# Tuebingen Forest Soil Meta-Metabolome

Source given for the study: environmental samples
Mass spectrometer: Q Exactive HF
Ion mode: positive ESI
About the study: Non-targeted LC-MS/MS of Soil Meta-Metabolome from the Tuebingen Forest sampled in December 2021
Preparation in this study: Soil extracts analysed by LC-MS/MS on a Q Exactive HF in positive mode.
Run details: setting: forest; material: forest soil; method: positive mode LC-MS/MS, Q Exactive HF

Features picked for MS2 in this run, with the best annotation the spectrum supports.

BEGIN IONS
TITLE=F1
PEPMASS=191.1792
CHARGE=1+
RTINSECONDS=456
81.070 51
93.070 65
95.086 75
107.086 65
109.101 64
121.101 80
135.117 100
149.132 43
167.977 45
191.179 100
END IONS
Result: The ion is C14H23+.

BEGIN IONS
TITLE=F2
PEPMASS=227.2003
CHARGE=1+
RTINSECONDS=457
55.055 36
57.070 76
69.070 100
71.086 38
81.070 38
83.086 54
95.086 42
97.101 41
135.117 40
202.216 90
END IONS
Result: The ion is C14H27O2+.

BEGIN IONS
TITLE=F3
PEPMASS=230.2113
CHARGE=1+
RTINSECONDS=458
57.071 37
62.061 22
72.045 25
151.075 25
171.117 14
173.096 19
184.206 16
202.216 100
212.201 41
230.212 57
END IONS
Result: Fragments: 212.201 C13H26NO+, 202.216 C12H28NO+, 184.206 C12H26N+, 72.045 C3H6NO+, 62.061 C2H8NO+, 57.071 C4H9+. The ion is C13H28NO2+.
Structure candidates for C13H27NO2 [M+H]+, most likely first: 9% N-(2-hydroxyethyl)undecanamide, CCCCCCCCCCC(=O)NCCO | 91% not listed

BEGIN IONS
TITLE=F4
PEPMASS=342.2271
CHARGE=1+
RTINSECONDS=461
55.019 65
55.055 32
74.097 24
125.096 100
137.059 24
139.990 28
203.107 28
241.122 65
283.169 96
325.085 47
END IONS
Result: The ion is C18H32NO5+.

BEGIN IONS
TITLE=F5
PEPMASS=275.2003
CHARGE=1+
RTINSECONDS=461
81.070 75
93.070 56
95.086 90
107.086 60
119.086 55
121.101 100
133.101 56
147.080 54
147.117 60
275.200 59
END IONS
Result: Main product ions: 95.086 C7H11+, 81.070 C6H9+. The ion is C18H27O2+.
